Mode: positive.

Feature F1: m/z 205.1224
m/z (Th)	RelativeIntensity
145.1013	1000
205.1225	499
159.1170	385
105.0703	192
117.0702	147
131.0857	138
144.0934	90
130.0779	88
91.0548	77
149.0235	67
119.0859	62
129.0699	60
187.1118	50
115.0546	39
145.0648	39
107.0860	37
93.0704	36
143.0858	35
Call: The ion is C13H17O2+. Estimated probability 1.00. CE 27.5.
Annotated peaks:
- 91.0548 = C7H7+
- 105.0703 = C8H9+
- 117.0702 = C9H9+
- 119.0859 = C9H11+
- 129.0699 = C10H9+
- 131.0857 = C10H11+
- 145.1013 = C11H13+
- 159.1170 = C12H15+
- 187.1118 = C13H15O+
- 205.1225 = C13H17O2+ precursor

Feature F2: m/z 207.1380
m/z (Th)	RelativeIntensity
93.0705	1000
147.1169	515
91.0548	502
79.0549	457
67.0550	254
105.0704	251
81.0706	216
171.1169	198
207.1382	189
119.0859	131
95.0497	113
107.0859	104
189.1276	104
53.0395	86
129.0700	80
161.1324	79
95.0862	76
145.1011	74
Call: The ion is C13H19O2+. Estimated probability 1.00. CE 27.5.
Annotated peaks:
- 53.0395 = C4H5+
- 67.0550 = C5H7+
- 79.0549 = C6H7+
- 81.0706 = C6H9+
- 91.0548 = C7H7+
- 93.0705 = C7H9+
- 95.0497 = C6H7O+
- 95.0862 = C7H11+
- 105.0704 = C8H9+
- 107.0859 = C8H11+
- 119.0859 = C9H11+
- 129.0700 = C10H9+
- 145.1011 = C11H13+
- 147.1169 = C11H15+
- 161.1324 = C12H17+
- 171.1169 = C13H15+
- 189.1276 = C13H17O+
- 207.1382 = C13H19O2+ precursor

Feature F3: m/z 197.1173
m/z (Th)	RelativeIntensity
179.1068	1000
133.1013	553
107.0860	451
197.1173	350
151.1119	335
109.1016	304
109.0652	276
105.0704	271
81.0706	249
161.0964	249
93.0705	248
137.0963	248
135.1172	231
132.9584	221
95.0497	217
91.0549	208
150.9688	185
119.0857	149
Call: Level 3: C11H16O3 | [M+H]+ | Loliolide or isomer | C12(C)CC(O)CC(C)(C)C1=CC(=O)O2. Compound class: Organoheterocyclic compounds > Benzofurans. CE 27.5.
Annotated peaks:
- 81.0706 = C6H9+
- 91.0549 = C7H7+
- 93.0705 = C7H9+
- 95.0497 = C6H7O+
- 105.0704 = C8H9+
- 107.0860 = C8H11+
- 109.0652 = C7H9O+
- 109.1016 = C8H13+
- 119.0857 = C9H11+
- 133.1013 = C10H13+
- 135.1172 = C10H15+
- 137.0963 = C9H13O+
- 151.1119 = C10H15O+
- 161.0964 = C11H13O+
- 179.1068 = C11H15O2+
- 197.1173 = C11H17O3+ precursor

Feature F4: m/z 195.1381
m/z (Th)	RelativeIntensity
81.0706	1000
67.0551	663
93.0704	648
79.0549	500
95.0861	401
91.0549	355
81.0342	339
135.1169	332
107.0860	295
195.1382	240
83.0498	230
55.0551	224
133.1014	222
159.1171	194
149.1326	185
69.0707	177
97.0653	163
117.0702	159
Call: The ion is C12H19O2+. Estimated probability 1.00. CE 27.5.
Annotated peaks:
- 55.0551 = C4H7+
- 67.0551 = C5H7+
- 69.0707 = C5H9+
- 79.0549 = C6H7+
- 81.0342 = C5H5O+
- 81.0706 = C6H9+
- 83.0498 = C5H7O+
- 91.0549 = C7H7+
- 93.0704 = C7H9+
- 95.0861 = C7H11+
- 97.0653 = C6H9O+
- 107.0860 = C8H11+
- 117.0702 = C9H9+
- 133.1014 = C10H13+
- 135.1169 = C10H15+
- 149.1326 = C11H17+
- 159.1171 = C12H15+
- 195.1382 = C12H19O2+ precursor

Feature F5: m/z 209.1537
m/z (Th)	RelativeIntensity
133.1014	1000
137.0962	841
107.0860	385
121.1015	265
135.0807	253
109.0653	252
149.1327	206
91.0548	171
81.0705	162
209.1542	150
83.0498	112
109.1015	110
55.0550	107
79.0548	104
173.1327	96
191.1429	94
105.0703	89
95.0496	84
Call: The ion is C13H21O2+. Estimated probability 1.00. CE 27.5.
Structure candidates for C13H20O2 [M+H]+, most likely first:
- CC1=CC(=O)CC(C)(C)C1C=CC(C)O, p=0.35
- none of these, p=0.65
Annotated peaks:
- 55.0550 = C4H7+
- 79.0548 = C6H7+
- 81.0705 = C6H9+
- 83.0498 = C5H7O+
- 91.0548 = C7H7+
- 95.0496 = C6H7O+
- 105.0703 = C8H9+
- 107.0860 = C8H11+
- 109.0653 = C7H9O+
- 109.1015 = C8H13+
- 121.1015 = C9H13+
- 133.1014 = C10H13+
- 135.0807 = C9H11O+
- 137.0962 = C9H13O+
- 149.1327 = C11H17+
- 173.1327 = C13H17+
- 191.1429 = C13H19O+
- 209.1542 = C13H21O2+ precursor

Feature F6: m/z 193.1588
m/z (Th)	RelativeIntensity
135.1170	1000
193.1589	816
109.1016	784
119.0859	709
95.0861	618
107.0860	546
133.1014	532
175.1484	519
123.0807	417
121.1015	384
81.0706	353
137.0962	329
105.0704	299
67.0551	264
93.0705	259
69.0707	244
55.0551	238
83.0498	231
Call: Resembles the [M+H-2H2O]+ spectrum of 12-Hydroxy lauric acid (O=C(O)CCCCCCCCCCCO, m/z 181.1587); the precursor differs by +C. Ion formula C13H21O+. Treat the relationship as a lead only. CE 27.5.
Annotated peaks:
- 55.0551 = C4H7+
- 67.0551 = C5H7+
- 69.0707 = C5H9+
- 81.0706 = C6H9+
- 83.0498 = C5H7O+
- 93.0705 = C7H9+
- 95.0861 = C7H11+
- 105.0704 = C8H9+
- 107.0860 = C8H11+
- 109.1016 = C8H13+
- 119.0859 = C9H11+
- 121.1015 = C9H13+
- 123.0807 = C8H11O+
- 133.1014 = C10H13+
- 135.1170 = C10H15+
- 137.0962 = C9H13O+
- 175.1484 = C13H19+
- 193.1589 = C13H21O+ precursor

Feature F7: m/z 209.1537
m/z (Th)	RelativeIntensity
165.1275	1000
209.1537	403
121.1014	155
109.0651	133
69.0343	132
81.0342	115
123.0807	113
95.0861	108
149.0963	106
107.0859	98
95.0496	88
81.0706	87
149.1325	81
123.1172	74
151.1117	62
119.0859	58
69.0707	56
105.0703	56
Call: The ion is C13H21O2+. Estimated probability 1.00. CE 27.5.
Annotated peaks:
- 69.0343 = C4H5O+
- 69.0707 = C5H9+
- 81.0342 = C5H5O+
- 81.0706 = C6H9+
- 95.0496 = C6H7O+
- 95.0861 = C7H11+
- 105.0703 = C8H9+
- 107.0859 = C8H11+
- 109.0651 = C7H9O+
- 119.0859 = C9H11+
- 121.1014 = C9H13+
- 123.0807 = C8H11O+
- 123.1172 = C9H15+
- 149.0963 = C10H13O+
- 149.1325 = C11H17+
- 151.1117 = C10H15O+
- 165.1275 = C11H17O+
- 209.1537 = C13H21O2+ precursor

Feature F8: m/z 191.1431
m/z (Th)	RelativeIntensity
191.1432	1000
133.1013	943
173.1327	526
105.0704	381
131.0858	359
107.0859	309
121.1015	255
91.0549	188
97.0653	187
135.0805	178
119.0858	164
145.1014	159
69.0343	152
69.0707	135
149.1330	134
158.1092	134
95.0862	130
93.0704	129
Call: The ion is C13H19O+. Estimated probability 1.00. CE 27.5.
Annotated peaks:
- 69.0343 = C4H5O+
- 69.0707 = C5H9+
- 91.0549 = C7H7+
- 93.0704 = C7H9+
- 95.0862 = C7H11+
- 97.0653 = C6H9O+
- 105.0704 = C8H9+
- 107.0859 = C8H11+
- 119.0858 = C9H11+
- 121.1015 = C9H13+
- 131.0858 = C10H11+
- 133.1013 = C10H13+
- 135.0805 = C9H11O+
- 145.1014 = C11H13+
- 149.1330 = C11H17+
- 158.1092 = C12H14+•
- 173.1327 = C13H17+
- 191.1432 = C13H19O+ precursor

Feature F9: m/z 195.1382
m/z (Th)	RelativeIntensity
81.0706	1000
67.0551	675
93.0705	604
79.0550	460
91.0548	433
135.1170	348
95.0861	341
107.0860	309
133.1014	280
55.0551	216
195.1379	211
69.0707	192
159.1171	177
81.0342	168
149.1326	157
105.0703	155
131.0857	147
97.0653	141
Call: The ion is C12H19O2+. Estimated probability 1.00. CE 27.5.
Annotated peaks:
- 55.0551 = C4H7+
- 67.0551 = C5H7+
- 69.0707 = C5H9+
- 79.0550 = C6H7+
- 81.0342 = C5H5O+
- 81.0706 = C6H9+
- 91.0548 = C7H7+
- 93.0705 = C7H9+
- 95.0861 = C7H11+
- 97.0653 = C6H9O+
- 105.0703 = C8H9+
- 107.0860 = C8H11+
- 131.0857 = C10H11+
- 133.1014 = C10H13+
- 135.1170 = C10H15+
- 149.1326 = C11H17+
- 159.1171 = C12H15+
- 195.1379 = C12H19O2+ precursor

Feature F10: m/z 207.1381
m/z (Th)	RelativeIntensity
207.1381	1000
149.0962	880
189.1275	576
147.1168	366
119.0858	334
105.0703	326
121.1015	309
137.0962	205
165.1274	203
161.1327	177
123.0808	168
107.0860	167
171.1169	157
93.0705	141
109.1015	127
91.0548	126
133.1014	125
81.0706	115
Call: Ion C13H19O2+, likely [M+H]+ of C13H18O2; structure open. Estimated probability 0.78. CE 27.5.
Structure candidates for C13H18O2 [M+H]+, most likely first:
- 4-Oxo-b-ionone, CC(=O)C=CC1=C(C)C(=O)CCC1(C)C, p=0.07
- CC1=CCC2(O1)C(C)=CC(=O)CC2(C)C, p=0.06
- 3,5,5-trimethyl-4-[(E)-3-oxobut-1-enyl]cyclohex-3-en-1-one, CC(=O)C=CC1=C(C)CC(=O)CC1(C)C, p=0.05
- none of these, p=0.82
Annotated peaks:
- 81.0706 = C6H9+
- 91.0548 = C7H7+
- 93.0705 = C7H9+
- 105.0703 = C8H9+
- 107.0860 = C8H11+
- 109.1015 = C8H13+
- 119.0858 = C9H11+
- 121.1015 = C9H13+
- 123.0808 = C8H11O+
- 133.1014 = C10H13+
- 137.0962 = C9H13O+
- 147.1168 = C11H15+
- 149.0962 = C10H13O+
- 161.1327 = C12H17+
- 165.1274 = C11H17O+
- 171.1169 = C13H15+
- 189.1275 = C13H17O+
- 207.1381 = C13H19O2+ precursor

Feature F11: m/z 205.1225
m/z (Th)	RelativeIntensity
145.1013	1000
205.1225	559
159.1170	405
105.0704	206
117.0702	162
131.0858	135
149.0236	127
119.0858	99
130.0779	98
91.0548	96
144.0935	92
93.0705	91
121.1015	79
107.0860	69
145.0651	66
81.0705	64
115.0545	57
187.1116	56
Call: The ion is C13H17O2+. Estimated probability 0.98. CE 27.5.
Annotated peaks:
- 81.0705 = C6H9+
- 91.0548 = C7H7+
- 93.0705 = C7H9+
- 105.0704 = C8H9+
- 107.0860 = C8H11+
- 115.0545 = C9H7+
- 117.0702 = C9H9+
- 119.0858 = C9H11+
- 121.1015 = C9H13+
- 131.0858 = C10H11+
- 145.0651 = C10H9O+
- 145.1013 = C11H13+
- 159.1170 = C12H15+
- 187.1116 = C13H15O+
- 205.1225 = C13H17O2+ precursor

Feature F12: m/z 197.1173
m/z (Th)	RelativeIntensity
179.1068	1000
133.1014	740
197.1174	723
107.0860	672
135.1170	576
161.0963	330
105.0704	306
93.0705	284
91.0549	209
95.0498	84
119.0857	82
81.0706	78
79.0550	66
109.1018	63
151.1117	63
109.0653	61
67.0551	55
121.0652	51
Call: Putatively Loliolide (C11H16O3, [M+H]+): CC1(C)CC(O)CC2(C)OC(=O)C=C12 Regioisomers cannot be ruled out by MS2. Class: Benzofurans. CE 27.5.
Annotated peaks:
- 79.0550 = C6H7+
- 81.0706 = C6H9+
- 91.0549 = C7H7+
- 93.0705 = C7H9+
- 95.0498 = C6H7O+
- 105.0704 = C8H9+
- 107.0860 = C8H11+
- 109.0653 = C7H9O+
- 109.1018 = C8H13+
- 119.0857 = C9H11+
- 121.0652 = C8H9O+
- 133.1014 = C10H13+
- 135.1170 = C10H15+
- 151.1117 = C10H15O+
- 161.0963 = C11H13O+
- 179.1068 = C11H15O2+
- 197.1174 = C11H17O3+ precursor

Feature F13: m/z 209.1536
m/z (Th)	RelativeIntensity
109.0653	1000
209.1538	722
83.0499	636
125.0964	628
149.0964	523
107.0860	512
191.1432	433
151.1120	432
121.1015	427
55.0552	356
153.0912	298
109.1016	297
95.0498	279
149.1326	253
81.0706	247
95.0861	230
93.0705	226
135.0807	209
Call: The ion is C13H21O2+. Estimated probability 1.00. CE 27.5.
Annotated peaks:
- 55.0552 = C4H7+
- 81.0706 = C6H9+
- 83.0499 = C5H7O+
- 93.0705 = C7H9+
- 95.0498 = C6H7O+
- 95.0861 = C7H11+
- 107.0860 = C8H11+
- 109.0653 = C7H9O+
- 109.1016 = C8H13+
- 121.1015 = C9H13+
- 125.0964 = C8H13O+
- 135.0807 = C9H11O+
- 149.0964 = C10H13O+
- 149.1326 = C11H17+
- 151.1120 = C10H15O+
- 153.0912 = C9H13O2+
- 191.1432 = C13H19O+
- 209.1538 = C13H21O2+ precursor

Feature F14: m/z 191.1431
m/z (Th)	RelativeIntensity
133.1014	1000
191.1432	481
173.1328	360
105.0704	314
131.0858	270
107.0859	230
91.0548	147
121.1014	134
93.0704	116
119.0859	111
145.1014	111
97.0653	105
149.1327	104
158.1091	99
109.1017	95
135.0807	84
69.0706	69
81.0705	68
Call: The ion is C13H19O+. Estimated probability 1.00. CE 27.5.
Annotated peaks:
- 69.0706 = C5H9+
- 81.0705 = C6H9+
- 91.0548 = C7H7+
- 93.0704 = C7H9+
- 97.0653 = C6H9O+
- 105.0704 = C8H9+
- 107.0859 = C8H11+
- 109.1017 = C8H13+
- 119.0859 = C9H11+
- 121.1014 = C9H13+
- 131.0858 = C10H11+
- 133.1014 = C10H13+
- 135.0807 = C9H11O+
- 145.1014 = C11H13+
- 149.1327 = C11H17+
- 173.1328 = C13H17+
- 191.1432 = C13H19O+ precursor

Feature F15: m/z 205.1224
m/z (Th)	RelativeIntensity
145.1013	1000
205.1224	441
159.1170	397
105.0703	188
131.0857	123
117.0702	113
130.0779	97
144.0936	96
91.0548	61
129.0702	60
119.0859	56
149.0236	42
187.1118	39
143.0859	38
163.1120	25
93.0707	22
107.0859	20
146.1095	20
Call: The ion is C13H17O2+. Estimated probability 1.00. CE 27.5.
Annotated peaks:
- 91.0548 = C7H7+
- 105.0703 = C8H9+
- 117.0702 = C9H9+
- 119.0859 = C9H11+
- 129.0702 = C10H9+
- 131.0857 = C10H11+
- 145.1013 = C11H13+
- 159.1170 = C12H15+
- 205.1224 = C13H17O2+ precursor

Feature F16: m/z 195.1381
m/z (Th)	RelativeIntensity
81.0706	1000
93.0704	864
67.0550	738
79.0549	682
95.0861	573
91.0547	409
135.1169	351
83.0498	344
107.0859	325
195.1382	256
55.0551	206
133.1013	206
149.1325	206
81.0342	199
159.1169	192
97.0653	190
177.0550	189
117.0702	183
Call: The ion is C12H19O2+. Estimated probability 1.00. CE 27.5.
Annotated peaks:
- 55.0551 = C4H7+
- 67.0550 = C5H7+
- 79.0549 = C6H7+
- 81.0342 = C5H5O+
- 81.0706 = C6H9+
- 83.0498 = C5H7O+
- 91.0547 = C7H7+
- 93.0704 = C7H9+
- 95.0861 = C7H11+
- 97.0653 = C6H9O+
- 107.0859 = C8H11+
- 117.0702 = C9H9+
- 133.1013 = C10H13+
- 135.1169 = C10H15+
- 149.1325 = C11H17+
- 159.1169 = C12H15+
- 195.1382 = C12H19O2+ precursor

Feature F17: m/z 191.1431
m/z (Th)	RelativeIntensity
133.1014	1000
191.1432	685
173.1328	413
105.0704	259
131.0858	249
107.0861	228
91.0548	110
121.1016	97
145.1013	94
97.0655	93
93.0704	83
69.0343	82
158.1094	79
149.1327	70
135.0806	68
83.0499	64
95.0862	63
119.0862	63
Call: The ion is C13H19O+. Estimated probability 1.00. CE 27.5.
Annotated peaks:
- 69.0343 = C4H5O+
- 83.0499 = C5H7O+
- 91.0548 = C7H7+
- 93.0704 = C7H9+
- 95.0862 = C7H11+
- 97.0655 = C6H9O+
- 105.0704 = C8H9+
- 107.0861 = C8H11+
- 119.0862 = C9H11+
- 121.1016 = C9H13+
- 131.0858 = C10H11+
- 133.1014 = C10H13+
- 135.0806 = C9H11O+
- 145.1013 = C11H13+
- 149.1327 = C11H17+
- 173.1328 = C13H17+
- 191.1432 = C13H19O+ precursor

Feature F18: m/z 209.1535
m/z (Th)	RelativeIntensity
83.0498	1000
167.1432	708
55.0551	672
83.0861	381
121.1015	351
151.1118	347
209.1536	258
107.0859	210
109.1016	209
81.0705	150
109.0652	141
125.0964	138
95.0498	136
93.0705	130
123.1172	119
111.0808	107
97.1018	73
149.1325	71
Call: The ion is C13H21O2+. Estimated probability 1.00. CE 27.5.
Annotated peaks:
- 55.0551 = C4H7+
- 81.0705 = C6H9+
- 83.0498 = C5H7O+
- 83.0861 = C6H11+
- 93.0705 = C7H9+
- 95.0498 = C6H7O+
- 97.1018 = C7H13+
- 107.0859 = C8H11+
- 109.0652 = C7H9O+
- 109.1016 = C8H13+
- 111.0808 = C7H11O+
- 121.1015 = C9H13+
- 123.1172 = C9H15+
- 125.0964 = C8H13O+
- 149.1325 = C11H17+
- 151.1118 = C10H15O+
- 167.1432 = C11H19O+
- 209.1536 = C13H21O2+ precursor

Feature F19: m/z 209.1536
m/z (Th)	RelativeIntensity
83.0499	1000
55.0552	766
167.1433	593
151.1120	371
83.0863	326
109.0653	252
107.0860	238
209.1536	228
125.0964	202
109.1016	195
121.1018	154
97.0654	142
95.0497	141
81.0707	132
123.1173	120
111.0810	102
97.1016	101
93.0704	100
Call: The ion is C13H21O2+. Estimated probability 1.00. CE 27.5.
Annotated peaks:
- 55.0552 = C4H7+
- 81.0707 = C6H9+
- 83.0499 = C5H7O+
- 83.0863 = C6H11+
- 93.0704 = C7H9+
- 95.0497 = C6H7O+
- 97.0654 = C6H9O+
- 97.1016 = C7H13+
- 107.0860 = C8H11+
- 109.0653 = C7H9O+
- 109.1016 = C8H13+
- 111.0810 = C7H11O+
- 121.1018 = C9H13+
- 123.1173 = C9H15+
- 125.0964 = C8H13O+
- 151.1120 = C10H15O+
- 167.1433 = C11H19O+
- 209.1536 = C13H21O2+ precursor

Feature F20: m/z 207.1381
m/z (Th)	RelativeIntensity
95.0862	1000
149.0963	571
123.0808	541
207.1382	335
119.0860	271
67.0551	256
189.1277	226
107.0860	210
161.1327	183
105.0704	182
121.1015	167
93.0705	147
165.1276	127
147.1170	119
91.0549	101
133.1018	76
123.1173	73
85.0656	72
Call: The ion is C13H19O2+. Estimated probability 1.00. CE 27.5.
Structure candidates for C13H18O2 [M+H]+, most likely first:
- 4-Oxo-b-ionone, CC(=O)C=CC1=C(C)C(=O)CCC1(C)C, p=0.08
- 3,5,5-trimethyl-4-[(E)-3-oxobut-1-enyl]cyclohex-2-en-1-one, CC(=O)C=CC1C(C)=CC(=O)CC1(C)C, p=0.05
- none of these, p=0.87
Annotated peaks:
- 67.0551 = C5H7+
- 85.0656 = C5H9O+
- 91.0549 = C7H7+
- 93.0705 = C7H9+
- 95.0862 = C7H11+
- 105.0704 = C8H9+
- 107.0860 = C8H11+
- 119.0860 = C9H11+
- 121.1015 = C9H13+
- 123.0808 = C8H11O+
- 123.1173 = C9H15+
- 133.1018 = C10H13+
- 147.1170 = C11H15+
- 149.0963 = C10H13O+
- 161.1327 = C12H17+
- 165.1276 = C11H17O+
- 189.1277 = C13H17O+
- 207.1382 = C13H19O2+ precursor

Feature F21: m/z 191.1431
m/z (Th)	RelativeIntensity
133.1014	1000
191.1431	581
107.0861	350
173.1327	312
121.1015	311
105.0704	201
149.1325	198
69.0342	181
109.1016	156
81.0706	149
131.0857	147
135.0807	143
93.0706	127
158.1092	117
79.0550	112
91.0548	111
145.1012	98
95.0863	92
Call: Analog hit: Dihydrojasmonic Acid | CCCCCC1C(=O)CCC1CC(=O)O | [M+H-2H2O]+ | delta +14.0157 | +CH2. That gives C13H19O+. Most simply one more CH2 (methylated form or homolog), position undetermined. The link is tentative. CE 27.5.
Annotated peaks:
- 69.0342 = C4H5O+
- 79.0550 = C6H7+
- 81.0706 = C6H9+
- 91.0548 = C7H7+
- 93.0706 = C7H9+
- 95.0863 = C7H11+
- 105.0704 = C8H9+
- 107.0861 = C8H11+
- 109.1016 = C8H13+
- 121.1015 = C9H13+
- 131.0857 = C10H11+
- 133.1014 = C10H13+
- 135.0807 = C9H11O+
- 145.1012 = C11H13+
- 149.1325 = C11H17+
- 158.1092 = C12H14+•
- 173.1327 = C13H17+
- 191.1431 = C13H19O+ precursor

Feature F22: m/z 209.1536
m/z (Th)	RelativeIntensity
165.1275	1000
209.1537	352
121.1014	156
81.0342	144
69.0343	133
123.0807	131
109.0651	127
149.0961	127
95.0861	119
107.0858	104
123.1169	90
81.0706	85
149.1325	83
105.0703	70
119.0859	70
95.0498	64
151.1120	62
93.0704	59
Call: The ion is C13H21O2+. Estimated probability 1.00. CE 27.5.
Annotated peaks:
- 69.0343 = C4H5O+
- 81.0342 = C5H5O+
- 81.0706 = C6H9+
- 93.0704 = C7H9+
- 95.0498 = C6H7O+
- 95.0861 = C7H11+
- 105.0703 = C8H9+
- 107.0858 = C8H11+
- 109.0651 = C7H9O+
- 119.0859 = C9H11+
- 121.1014 = C9H13+
- 123.0807 = C8H11O+
- 123.1169 = C9H15+
- 149.0961 = C10H13O+
- 149.1325 = C11H17+
- 151.1120 = C10H15O+
- 165.1275 = C11H17O+
- 209.1537 = C13H21O2+ precursor

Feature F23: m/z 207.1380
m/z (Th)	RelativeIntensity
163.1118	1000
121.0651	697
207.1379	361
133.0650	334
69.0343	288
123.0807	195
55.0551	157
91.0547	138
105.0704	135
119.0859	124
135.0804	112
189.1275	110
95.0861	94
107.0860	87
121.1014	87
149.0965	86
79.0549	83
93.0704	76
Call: The ion is C13H19O2+. Estimated probability 1.00. CE 27.5.
Annotated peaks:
- 55.0551 = C4H7+
- 69.0343 = C4H5O+
- 79.0549 = C6H7+
- 91.0547 = C7H7+
- 93.0704 = C7H9+
- 95.0861 = C7H11+
- 105.0704 = C8H9+
- 107.0860 = C8H11+
- 119.0859 = C9H11+
- 121.0651 = C8H9O+
- 121.1014 = C9H13+
- 123.0807 = C8H11O+
- 133.0650 = C9H9O+
- 135.0804 = C9H11O+
- 149.0965 = C10H13O+
- 163.1118 = C11H15O+
- 189.1275 = C13H17O+
- 207.1379 = C13H19O2+ precursor

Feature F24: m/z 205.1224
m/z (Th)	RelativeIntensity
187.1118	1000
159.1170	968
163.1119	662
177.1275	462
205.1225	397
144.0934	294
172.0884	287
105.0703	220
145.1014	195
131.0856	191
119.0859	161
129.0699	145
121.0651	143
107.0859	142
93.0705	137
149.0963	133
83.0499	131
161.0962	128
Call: The ion is C13H17O2+. Estimated probability 1.00. CE 27.5.
Annotated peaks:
- 83.0499 = C5H7O+
- 93.0705 = C7H9+
- 105.0703 = C8H9+
- 107.0859 = C8H11+
- 119.0859 = C9H11+
- 121.0651 = C8H9O+
- 129.0699 = C10H9+
- 131.0856 = C10H11+
- 144.0934 = C11H12+•
- 145.1014 = C11H13+
- 149.0963 = C10H13O+
- 159.1170 = C12H15+
- 161.0962 = C11H13O+
- 163.1119 = C11H15O+
- 172.0884 = C12H12O+•
- 177.1275 = C12H17O+
- 187.1118 = C13H15O+
- 205.1225 = C13H17O2+ precursor

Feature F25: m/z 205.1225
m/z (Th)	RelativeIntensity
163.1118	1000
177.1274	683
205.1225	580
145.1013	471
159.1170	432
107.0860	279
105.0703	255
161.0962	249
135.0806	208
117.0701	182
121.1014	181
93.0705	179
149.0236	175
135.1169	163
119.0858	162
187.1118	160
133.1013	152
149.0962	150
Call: The ion is C13H17O2+. Estimated probability 1.00. CE 27.5.
Annotated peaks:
- 93.0705 = C7H9+
- 105.0703 = C8H9+
- 107.0860 = C8H11+
- 117.0701 = C9H9+
- 119.0858 = C9H11+
- 121.1014 = C9H13+
- 133.1013 = C10H13+
- 135.0806 = C9H11O+
- 135.1169 = C10H15+
- 145.1013 = C11H13+
- 149.0962 = C10H13O+
- 159.1170 = C12H15+
- 161.0962 = C11H13O+
- 163.1118 = C11H15O+
- 177.1274 = C12H17O+
- 187.1118 = C13H15O+
- 205.1225 = C13H17O2+ precursor

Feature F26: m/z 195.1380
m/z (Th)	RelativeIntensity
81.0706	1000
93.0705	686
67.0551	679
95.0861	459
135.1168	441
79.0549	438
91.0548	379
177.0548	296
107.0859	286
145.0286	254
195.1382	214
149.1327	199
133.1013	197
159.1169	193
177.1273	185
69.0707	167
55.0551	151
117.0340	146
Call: The ion is C12H19O2+. Estimated probability 1.00. CE 27.5.
Annotated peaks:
- 55.0551 = C4H7+
- 67.0551 = C5H7+
- 69.0707 = C5H9+
- 79.0549 = C6H7+
- 81.0706 = C6H9+
- 91.0548 = C7H7+
- 93.0705 = C7H9+
- 95.0861 = C7H11+
- 107.0859 = C8H11+
- 133.1013 = C10H13+
- 135.1168 = C10H15+
- 149.1327 = C11H17+
- 159.1169 = C12H15+
- 177.1273 = C12H17O+
- 195.1382 = C12H19O2+ precursor

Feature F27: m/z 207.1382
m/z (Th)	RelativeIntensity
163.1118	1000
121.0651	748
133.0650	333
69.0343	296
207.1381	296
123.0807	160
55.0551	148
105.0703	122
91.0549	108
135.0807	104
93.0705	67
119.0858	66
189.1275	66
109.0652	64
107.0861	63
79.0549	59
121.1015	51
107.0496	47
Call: The ion is C13H19O2+. Estimated probability 1.00. CE 27.5.
Annotated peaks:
- 55.0551 = C4H7+
- 69.0343 = C4H5O+
- 79.0549 = C6H7+
- 91.0549 = C7H7+
- 93.0705 = C7H9+
- 105.0703 = C8H9+
- 107.0496 = C7H7O+
- 107.0861 = C8H11+
- 109.0652 = C7H9O+
- 119.0858 = C9H11+
- 121.0651 = C8H9O+
- 121.1015 = C9H13+
- 123.0807 = C8H11O+
- 133.0650 = C9H9O+
- 135.0807 = C9H11O+
- 163.1118 = C11H15O+
- 189.1275 = C13H17O+
- 207.1381 = C13H19O2+ precursor

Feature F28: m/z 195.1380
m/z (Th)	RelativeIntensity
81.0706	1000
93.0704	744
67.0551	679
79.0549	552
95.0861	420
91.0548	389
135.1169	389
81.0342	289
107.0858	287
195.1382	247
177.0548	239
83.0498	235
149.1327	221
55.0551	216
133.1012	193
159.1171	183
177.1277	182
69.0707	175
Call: The ion is C12H19O2+. Estimated probability 1.00. CE 27.5.
Annotated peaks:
- 55.0551 = C4H7+
- 67.0551 = C5H7+
- 69.0707 = C5H9+
- 79.0549 = C6H7+
- 81.0342 = C5H5O+
- 81.0706 = C6H9+
- 83.0498 = C5H7O+
- 91.0548 = C7H7+
- 93.0704 = C7H9+
- 95.0861 = C7H11+
- 107.0858 = C8H11+
- 133.1012 = C10H13+
- 135.1169 = C10H15+
- 149.1327 = C11H17+
- 159.1171 = C12H15+
- 177.1277 = C12H17O+
- 195.1382 = C12H19O2+ precursor

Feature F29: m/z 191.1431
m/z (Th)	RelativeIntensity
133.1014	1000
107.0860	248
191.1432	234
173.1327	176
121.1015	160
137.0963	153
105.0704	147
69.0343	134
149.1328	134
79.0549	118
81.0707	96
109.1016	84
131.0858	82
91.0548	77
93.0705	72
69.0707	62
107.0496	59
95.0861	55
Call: The ion is C13H19O+. Estimated probability 1.00. CE 27.5.
Annotated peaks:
- 69.0343 = C4H5O+
- 69.0707 = C5H9+
- 79.0549 = C6H7+
- 81.0707 = C6H9+
- 91.0548 = C7H7+
- 93.0705 = C7H9+
- 95.0861 = C7H11+
- 105.0704 = C8H9+
- 107.0496 = C7H7O+
- 107.0860 = C8H11+
- 109.1016 = C8H13+
- 121.1015 = C9H13+
- 131.0858 = C10H11+
- 133.1014 = C10H13+
- 137.0963 = C9H13O+
- 149.1328 = C11H17+
- 173.1327 = C13H17+
- 191.1432 = C13H19O+ precursor

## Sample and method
Study organism: Bletilla striata
Mass spectrometer: Q Exactive
Title: Reference metabolome of Bletilla striata, several tissues, redundant spectra removed
